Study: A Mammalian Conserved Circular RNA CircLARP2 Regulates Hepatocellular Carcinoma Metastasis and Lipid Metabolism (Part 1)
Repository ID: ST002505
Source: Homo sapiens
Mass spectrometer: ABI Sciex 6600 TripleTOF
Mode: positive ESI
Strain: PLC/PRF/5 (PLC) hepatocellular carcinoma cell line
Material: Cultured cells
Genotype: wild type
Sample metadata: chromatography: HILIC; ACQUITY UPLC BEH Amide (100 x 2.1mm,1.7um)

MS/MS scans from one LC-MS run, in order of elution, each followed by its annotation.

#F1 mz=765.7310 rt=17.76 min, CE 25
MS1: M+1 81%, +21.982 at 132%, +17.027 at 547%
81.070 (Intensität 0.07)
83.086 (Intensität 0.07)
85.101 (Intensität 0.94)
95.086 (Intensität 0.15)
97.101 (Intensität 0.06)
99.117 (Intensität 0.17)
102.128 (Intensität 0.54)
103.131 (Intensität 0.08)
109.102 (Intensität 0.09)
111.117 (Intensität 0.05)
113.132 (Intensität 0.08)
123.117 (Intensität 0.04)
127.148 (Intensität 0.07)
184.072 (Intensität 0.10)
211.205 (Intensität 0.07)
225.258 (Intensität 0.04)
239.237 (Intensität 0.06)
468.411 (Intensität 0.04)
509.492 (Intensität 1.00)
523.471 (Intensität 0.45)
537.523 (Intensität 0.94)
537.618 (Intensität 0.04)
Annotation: Likely formula C49H96O5 ([M+H]+, ion C49H97O5+). Likely class: Glycerolipids.
Assigned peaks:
- 81.070 = C6H9+
- 83.086 = C6H11+
- 85.101 = C6H13+
- 95.086 = C7H11+
- 97.101 = C7H13+
- 99.117 = C7H15+
- 109.102 = C8H13+
- 111.117 = C8H15+
- 113.132 = C8H17+
- 123.117 = C9H15+
- 127.148 = C9H19+
- 211.205 = C14H27O+
- 225.258 = C16H33+
- 239.237 = C16H31O+
- 509.492 = C33H65O3+
- 523.471 = C33H63O4+
- 537.523 = C35H69O3+

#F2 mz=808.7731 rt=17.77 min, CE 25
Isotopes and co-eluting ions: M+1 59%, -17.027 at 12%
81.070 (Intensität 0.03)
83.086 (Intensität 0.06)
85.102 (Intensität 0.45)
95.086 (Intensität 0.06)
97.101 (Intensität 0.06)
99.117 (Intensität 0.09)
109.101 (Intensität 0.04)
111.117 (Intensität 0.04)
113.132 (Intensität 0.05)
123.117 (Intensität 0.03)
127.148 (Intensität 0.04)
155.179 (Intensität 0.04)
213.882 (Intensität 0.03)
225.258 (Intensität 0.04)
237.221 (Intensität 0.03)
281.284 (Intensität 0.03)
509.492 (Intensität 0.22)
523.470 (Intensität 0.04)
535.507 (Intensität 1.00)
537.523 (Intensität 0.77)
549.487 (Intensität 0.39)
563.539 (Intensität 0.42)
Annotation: Likely formula C51H98O5 ([M+NH4]+, ion C51H102NO5+). Likely class: Glycerolipids.
Assigned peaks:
- 83.086 = C6H11+
- 85.102 = C6H13+
- 95.086 = C7H11+
- 97.101 = C7H13+
- 99.117 = C7H15+
- 111.117 = C8H15+
- 113.132 = C8H17+
- 225.258 = C16H33+
- 509.492 = C33H65O3+
- 535.507 = C35H67O3+
- 537.523 = C35H69O3+
- 563.539 = C37H71O3+

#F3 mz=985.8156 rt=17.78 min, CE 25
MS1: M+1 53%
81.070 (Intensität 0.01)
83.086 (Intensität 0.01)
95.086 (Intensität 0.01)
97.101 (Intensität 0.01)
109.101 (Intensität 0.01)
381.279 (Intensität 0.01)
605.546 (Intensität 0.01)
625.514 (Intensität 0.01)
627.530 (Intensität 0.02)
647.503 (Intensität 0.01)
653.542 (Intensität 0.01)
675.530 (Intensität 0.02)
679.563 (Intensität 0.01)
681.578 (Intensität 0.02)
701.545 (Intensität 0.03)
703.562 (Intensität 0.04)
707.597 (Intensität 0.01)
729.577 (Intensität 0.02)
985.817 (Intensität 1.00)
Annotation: Likely formula C63H110O6 ([M+Na]+, ion C63H110NaO6+). Likely class: Glycerolipids.
Assigned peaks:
- 81.070 = C6H9+
- 83.086 = C6H11+
- 95.086 = C7H11+
- 97.101 = C7H13+
- 109.101 = C8H13+
- 381.279 = C26H37O2+
- 679.563 = C43H76NaO4+
- 681.578 = C43H78NaO4+
- 703.562 = C45H76NaO4+
- 985.817 = C63H110NaO6+ (precursor)
